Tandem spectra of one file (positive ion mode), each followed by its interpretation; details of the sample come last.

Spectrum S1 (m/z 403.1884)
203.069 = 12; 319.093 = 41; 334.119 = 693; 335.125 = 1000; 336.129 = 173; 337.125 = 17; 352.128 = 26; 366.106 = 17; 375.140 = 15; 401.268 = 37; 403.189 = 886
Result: C24H28NaO4+; most likely C24H28O4 as [M+Na]+. No structure assigned. Eluted at 9.4 min.
Ranked candidates for C24H28O4 [M+Na]+: Ponfolin, C=CC(C)(C)Oc1c2c(c(C(C)(C)C=C)c3oc(=O)ccc13)OC(C)(C)C=C2, p=0.26; Clausarin, C=CC(C)(C)c1cc2c(O)c3c(c(C(C)(C)C=C)c2oc1=O)OC(C)(C)C=C3, p=0.04; not listed, p=0.70

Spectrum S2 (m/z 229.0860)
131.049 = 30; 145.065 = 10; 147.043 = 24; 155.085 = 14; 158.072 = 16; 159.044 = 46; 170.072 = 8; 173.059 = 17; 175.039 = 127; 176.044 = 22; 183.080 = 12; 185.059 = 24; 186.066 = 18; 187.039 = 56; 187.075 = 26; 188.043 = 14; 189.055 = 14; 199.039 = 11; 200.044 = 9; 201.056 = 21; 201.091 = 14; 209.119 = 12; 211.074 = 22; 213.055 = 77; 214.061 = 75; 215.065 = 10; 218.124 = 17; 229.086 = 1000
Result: Main product ions: 213.055 C13H9O3+, 187.039 C11H7O3+, 175.039 C10H7O3+. C14H13O3+; most likely C14H12O3 as [M+H]+. No structure assigned. Eluted at 9.4 min.
Ranked candidates for C14H12O3 [M+H]+: Seselin, CC1(C)C=Cc2c(ccc3ccc(=O)oc23)O1, p=0.10; Xanthyletin, CC1(C)C=Cc2cc3ccc(=O)oc3cc2O1, p=0.10; not listed, p=0.80

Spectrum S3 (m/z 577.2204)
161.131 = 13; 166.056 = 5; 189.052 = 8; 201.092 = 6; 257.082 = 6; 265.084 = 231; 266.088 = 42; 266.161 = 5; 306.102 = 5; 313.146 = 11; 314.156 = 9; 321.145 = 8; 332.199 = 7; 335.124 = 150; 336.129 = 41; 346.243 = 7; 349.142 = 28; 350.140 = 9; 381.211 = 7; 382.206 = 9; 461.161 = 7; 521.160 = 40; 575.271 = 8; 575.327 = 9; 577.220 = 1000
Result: C34H34NaO7+; most likely C34H34O7 as [M+Na]+. No structure assigned. Eluted at 9.5 min.
Ranked candidates for C34H34O7 [M+Na]+: C=CC(C)(C)c1c2c3c(c4ccc(=O)oc14)OC(C)(C=Cc1c(OC)ccc4ccc(=O)oc14)CC3CC(C)(C)O2, p=0.12; C=CC(C)(C)c1c2c3c(c4ccc(=O)oc14)OC(C)(C=Cc1cc4ccc(=O)oc4cc1OC)CC3CC(C)(C)O2 (in silico), p=0.07; not listed, p=0.81

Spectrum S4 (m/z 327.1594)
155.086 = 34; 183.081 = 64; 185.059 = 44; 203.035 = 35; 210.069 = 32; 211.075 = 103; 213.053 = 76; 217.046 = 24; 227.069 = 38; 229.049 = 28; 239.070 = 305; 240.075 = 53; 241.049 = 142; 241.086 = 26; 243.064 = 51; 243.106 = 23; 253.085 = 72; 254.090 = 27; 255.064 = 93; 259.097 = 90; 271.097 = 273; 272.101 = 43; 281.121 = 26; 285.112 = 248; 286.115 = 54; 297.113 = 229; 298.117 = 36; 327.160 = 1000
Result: Peaks explained: 285.112 C17H17O4+, 271.097 C16H15O4+, 241.049 C14H9O4+, 239.070 C15H11O3+. C20H23O4+; most likely C20H22O4 as [M+H]+. No structure assigned. Eluted at 9.5 min.
Ranked candidates for C20H22O4 [M+H]+: Dentatin, C=CC(C)(C)c1c2c(c(OC)c3ccc(=O)oc13)C=CC(C)(C)O2, p=0.29; C=CC(C)(C)c1c(OC)c2c(c3ccc(=O)oc13)OC(C)(C)C=C2, p=0.17; not listed, p=0.54

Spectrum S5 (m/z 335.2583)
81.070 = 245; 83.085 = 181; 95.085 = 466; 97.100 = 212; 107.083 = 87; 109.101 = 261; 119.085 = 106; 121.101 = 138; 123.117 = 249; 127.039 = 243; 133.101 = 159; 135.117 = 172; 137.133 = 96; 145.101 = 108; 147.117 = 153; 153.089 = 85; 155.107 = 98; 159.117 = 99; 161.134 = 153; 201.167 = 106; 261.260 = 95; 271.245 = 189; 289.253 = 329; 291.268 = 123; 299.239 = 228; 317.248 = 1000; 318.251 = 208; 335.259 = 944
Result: The ion is C21H35O3+. Eluted at 9.6 min.

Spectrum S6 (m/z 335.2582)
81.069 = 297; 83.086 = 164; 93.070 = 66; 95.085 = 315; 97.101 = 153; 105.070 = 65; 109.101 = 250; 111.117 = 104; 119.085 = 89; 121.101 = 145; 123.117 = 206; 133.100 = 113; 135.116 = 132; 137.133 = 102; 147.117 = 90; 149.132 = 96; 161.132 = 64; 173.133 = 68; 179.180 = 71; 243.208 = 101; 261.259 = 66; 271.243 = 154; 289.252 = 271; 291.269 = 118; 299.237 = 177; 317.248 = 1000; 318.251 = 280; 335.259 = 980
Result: The ion is C21H35O3+. Eluted at 9.6 min.

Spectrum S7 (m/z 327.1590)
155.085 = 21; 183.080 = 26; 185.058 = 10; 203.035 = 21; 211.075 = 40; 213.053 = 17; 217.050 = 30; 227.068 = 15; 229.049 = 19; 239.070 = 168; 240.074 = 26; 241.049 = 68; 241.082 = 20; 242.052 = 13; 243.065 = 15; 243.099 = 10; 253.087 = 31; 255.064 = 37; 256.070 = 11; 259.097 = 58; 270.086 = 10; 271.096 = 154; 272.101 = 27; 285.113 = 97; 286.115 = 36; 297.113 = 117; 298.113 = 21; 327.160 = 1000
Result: C20H23O4+; most likely C20H22O4 as [M+H]+. No structure assigned. Eluted at 10.1 min.
Ranked candidates for C20H22O4 [M+H]+: Dentatin, C=CC(C)(C)c1c2c(c(OC)c3ccc(=O)oc13)C=CC(C)(C)O2, p=0.29; C=CC(C)(C)c1c(OC)c2c(c3ccc(=O)oc13)OC(C)(C)C=C2, p=0.17; not listed, p=0.54

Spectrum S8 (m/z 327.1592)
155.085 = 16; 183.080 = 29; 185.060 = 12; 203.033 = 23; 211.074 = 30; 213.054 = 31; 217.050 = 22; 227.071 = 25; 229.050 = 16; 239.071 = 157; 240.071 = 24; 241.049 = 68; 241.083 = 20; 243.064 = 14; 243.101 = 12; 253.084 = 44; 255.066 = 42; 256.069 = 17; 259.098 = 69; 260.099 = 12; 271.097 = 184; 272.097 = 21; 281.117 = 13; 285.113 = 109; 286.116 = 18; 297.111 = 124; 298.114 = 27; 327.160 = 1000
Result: Fragment formulas: 271.097 C16H15O4+, 239.071 C15H11O3+. C20H23O4+; most likely C20H22O4 as [M+H]+. No structure assigned. Eluted at 10.1 min.
Ranked candidates for C20H22O4 [M+H]+: Dentatin, C=CC(C)(C)c1c2c(c(OC)c3ccc(=O)oc13)C=CC(C)(C)O2, p=0.29; C=CC(C)(C)c1c(OC)c2c(c3ccc(=O)oc13)OC(C)(C)C=C2, p=0.17; not listed, p=0.54

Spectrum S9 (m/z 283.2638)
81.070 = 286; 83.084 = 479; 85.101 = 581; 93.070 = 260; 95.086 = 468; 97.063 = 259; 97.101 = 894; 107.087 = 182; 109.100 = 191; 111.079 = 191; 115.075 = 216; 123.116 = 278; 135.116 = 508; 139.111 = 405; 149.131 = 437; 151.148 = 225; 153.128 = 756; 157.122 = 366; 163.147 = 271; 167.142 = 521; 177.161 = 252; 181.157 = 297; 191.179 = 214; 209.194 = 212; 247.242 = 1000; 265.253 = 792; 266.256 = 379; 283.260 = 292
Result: The ion is C18H35O2+. Eluted at 10.1 min.

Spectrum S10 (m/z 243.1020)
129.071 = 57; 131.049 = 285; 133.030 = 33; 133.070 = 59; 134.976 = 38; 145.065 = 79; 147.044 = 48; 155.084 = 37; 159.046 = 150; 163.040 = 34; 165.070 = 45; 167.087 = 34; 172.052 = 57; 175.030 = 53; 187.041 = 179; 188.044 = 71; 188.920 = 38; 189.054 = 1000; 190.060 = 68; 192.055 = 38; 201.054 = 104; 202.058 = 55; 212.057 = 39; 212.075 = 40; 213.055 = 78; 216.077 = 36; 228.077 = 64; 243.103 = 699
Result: The ion is C15H15O3+. Likely class: Coumarins and derivatives. Eluted at 10.5 min.

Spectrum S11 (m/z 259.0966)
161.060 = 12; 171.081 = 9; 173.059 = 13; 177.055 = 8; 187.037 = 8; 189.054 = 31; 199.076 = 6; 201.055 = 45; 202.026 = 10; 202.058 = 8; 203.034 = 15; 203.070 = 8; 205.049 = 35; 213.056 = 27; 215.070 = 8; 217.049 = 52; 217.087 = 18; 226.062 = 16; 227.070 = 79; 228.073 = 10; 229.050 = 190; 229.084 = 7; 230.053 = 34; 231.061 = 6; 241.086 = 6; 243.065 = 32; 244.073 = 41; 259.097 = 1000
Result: Peaks explained: 243.065 C14H11O4+, 229.050 C13H9O4+, 227.070 C14H11O3+, 217.049 C12H9O4+, 205.049 C11H9O4+, 201.055 C12H9O3+. The ion is C15H15O4+. Likely class: Coumarins and derivatives. Eluted at 10.7 min.

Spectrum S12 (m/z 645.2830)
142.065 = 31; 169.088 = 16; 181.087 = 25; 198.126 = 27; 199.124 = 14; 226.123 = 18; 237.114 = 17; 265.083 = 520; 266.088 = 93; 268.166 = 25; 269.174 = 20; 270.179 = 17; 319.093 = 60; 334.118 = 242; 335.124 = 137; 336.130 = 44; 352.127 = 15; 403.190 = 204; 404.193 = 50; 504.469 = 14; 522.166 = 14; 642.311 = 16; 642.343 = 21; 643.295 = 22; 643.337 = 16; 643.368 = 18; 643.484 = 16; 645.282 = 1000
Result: Assigned ions: 403.190 C26H27O4+, 335.124 C19H20NaO4+, 319.093 C18H16NaO4+, 265.083 C15H14NaO3+. C39H42NaO7+; most likely C39H42O7 as [M+Na]+. No structure assigned. Eluted at 10.8 min.

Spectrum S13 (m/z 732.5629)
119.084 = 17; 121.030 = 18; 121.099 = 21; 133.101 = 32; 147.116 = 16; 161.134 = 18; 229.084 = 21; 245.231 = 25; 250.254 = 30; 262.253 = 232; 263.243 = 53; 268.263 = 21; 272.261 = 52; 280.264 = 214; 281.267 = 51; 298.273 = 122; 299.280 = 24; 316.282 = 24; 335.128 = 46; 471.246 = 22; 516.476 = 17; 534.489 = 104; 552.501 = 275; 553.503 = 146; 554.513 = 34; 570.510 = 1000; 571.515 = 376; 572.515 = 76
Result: C40H78NO10+; most likely C40H77NO10 as [M+H]+. No structure assigned. Eluted at 11.0 min.

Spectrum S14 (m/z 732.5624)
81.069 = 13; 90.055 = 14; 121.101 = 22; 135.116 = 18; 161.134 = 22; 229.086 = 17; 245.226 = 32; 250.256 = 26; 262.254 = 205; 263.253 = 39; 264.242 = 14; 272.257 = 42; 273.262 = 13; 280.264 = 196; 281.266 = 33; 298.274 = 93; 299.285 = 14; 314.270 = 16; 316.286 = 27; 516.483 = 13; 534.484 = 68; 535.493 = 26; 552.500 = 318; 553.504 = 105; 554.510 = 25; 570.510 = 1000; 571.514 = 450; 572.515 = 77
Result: Peaks explained: 570.510 C34H68NO5+, 552.500 C34H66NO4+, 298.274 C18H36NO2+, 280.264 C18H34NO+. C40H78NO10+; most likely C40H77NO10 as [M+H]+. No structure assigned. Eluted at 11.0 min.

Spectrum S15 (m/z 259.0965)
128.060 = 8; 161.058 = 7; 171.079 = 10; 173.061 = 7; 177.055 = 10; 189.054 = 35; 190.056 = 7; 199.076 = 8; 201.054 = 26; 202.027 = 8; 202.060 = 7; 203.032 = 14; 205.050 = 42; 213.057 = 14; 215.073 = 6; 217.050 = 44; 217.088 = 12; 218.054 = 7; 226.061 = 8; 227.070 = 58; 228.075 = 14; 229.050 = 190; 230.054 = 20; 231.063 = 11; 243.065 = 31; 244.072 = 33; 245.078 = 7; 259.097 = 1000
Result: The ion is C15H15O4+. Eluted at 11.4 min.

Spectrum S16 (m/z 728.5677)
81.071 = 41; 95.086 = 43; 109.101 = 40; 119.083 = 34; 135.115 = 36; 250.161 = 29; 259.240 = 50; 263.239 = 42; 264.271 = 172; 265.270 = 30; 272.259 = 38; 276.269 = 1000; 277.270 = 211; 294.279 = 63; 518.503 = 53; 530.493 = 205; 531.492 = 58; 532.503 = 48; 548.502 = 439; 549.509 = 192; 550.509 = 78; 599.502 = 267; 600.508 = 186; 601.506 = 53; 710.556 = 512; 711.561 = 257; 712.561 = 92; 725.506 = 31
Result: Peaks explained: 710.556 C41H76NO8+, 276.269 C19H34N+. Lipid HexCer 35:2;O3 (C41H77NO9, [M+H]+); chains and positions are not fixed. Eluted at 11.7 min.

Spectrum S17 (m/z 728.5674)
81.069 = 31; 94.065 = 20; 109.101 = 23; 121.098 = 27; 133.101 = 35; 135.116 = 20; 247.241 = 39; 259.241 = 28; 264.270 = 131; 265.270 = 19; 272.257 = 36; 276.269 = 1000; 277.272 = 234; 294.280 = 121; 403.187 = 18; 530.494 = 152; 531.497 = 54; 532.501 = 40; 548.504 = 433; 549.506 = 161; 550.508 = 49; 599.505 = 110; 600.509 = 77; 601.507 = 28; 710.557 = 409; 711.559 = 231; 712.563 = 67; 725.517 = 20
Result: Assigned ions: 710.557 C41H76NO8+, 548.504 C35H66NO3+, 530.494 C35H64NO2+, 276.269 C19H34N+. Lipid HexCer 35:2;O3 (C41H77NO9, [M+H]+); chains and positions are not fixed. Eluted at 11.7 min.

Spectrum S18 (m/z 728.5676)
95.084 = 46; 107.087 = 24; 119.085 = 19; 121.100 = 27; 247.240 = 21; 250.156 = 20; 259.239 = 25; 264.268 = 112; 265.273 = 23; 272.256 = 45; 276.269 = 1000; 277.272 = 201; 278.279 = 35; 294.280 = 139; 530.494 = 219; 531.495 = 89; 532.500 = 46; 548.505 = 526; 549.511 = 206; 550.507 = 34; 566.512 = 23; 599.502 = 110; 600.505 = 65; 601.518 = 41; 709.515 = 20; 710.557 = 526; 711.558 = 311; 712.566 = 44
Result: Lipid HexCer 35:2;O3 (C41H77NO9, [M+H]+); chains and positions are not fixed. Eluted at 11.8 min.

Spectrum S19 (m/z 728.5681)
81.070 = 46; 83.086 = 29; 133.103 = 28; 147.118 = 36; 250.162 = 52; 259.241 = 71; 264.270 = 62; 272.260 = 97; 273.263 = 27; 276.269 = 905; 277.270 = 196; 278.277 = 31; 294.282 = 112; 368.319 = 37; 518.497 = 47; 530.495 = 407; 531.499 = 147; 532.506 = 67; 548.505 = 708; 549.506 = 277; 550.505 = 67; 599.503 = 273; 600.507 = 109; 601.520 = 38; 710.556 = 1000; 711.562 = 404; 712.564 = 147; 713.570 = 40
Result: Lipid HexCer 35:2;O3 (C41H77NO9, [M+H]+); chains and positions are not fixed. Eluted at 11.8 min.

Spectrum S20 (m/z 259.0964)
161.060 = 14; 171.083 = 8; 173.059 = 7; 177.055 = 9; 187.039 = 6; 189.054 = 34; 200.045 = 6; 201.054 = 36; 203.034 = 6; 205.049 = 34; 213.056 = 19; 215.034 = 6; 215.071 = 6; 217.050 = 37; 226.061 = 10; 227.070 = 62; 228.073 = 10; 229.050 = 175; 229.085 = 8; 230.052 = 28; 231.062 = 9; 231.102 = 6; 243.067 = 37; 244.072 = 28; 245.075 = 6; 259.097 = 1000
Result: Main product ions: 229.050 C13H9O4+, 227.070 C14H11O3+, 205.049 C11H9O4+, 201.054 C12H9O3+, 189.054 C11H9O3+, 161.060 C10H9O2+. The ion is C15H15O4+. Eluted at 11.9 min.

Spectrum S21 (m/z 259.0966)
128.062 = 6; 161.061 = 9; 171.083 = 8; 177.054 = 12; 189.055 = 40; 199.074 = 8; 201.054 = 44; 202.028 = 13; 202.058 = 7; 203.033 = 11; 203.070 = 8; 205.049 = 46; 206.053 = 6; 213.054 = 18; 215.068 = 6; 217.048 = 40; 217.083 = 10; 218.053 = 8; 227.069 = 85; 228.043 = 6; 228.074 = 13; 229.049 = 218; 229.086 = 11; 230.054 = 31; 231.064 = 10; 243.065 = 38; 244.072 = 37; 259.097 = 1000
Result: C15H15O4+; most likely C15H14O4 as [M+H]+. No structure assigned. Eluted at 11.9 min.
Ranked candidates for C15H14O4 [M+H]+: Xanthoxyletin, COc1c2c(cc3oc(=O)ccc13)OC(C)(C)C=C2, p=0.24; 5-Methoxyseselin, COc1cc2c(c3oc(=O)ccc13)C=CC(C)(C)O2, p=0.07; not listed, p=0.69

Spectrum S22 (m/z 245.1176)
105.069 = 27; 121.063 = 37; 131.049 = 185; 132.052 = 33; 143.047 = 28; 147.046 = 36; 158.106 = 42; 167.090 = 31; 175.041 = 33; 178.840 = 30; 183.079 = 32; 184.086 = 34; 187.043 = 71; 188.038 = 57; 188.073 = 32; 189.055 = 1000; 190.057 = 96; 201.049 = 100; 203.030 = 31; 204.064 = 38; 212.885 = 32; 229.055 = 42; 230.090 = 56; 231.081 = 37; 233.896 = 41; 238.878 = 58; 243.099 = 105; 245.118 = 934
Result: C15H17O3+; most likely C15H16O3 as [M+H]+. No structure assigned. Likely class: Coumarins and derivatives. Eluted at 12.0 min.
Ranked candidates for C15H16O3 [M+H]+: Osthole, COc1ccc2ccc(=O)oc2c1CC=C(C)C, p=0.48; 7-methoxy-8-pent-2-enylchromen-2-one, CCC=CCc1c(OC)ccc2ccc(=O)oc12, p=0.05; 7-methoxy-8-(3-methylbut-3-enyl)chromen-2-one, C=C(C)CCc1c(OC)ccc2ccc(=O)oc12, p=0.03; not listed, p=0.44

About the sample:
Organism or sample type: Citrus sinensis
MS platform: maXis 4G
Preparation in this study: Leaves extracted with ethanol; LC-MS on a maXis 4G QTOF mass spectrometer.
Extract: ethanol
Method: maXis 4G LC-MS
Material: leaf
Title: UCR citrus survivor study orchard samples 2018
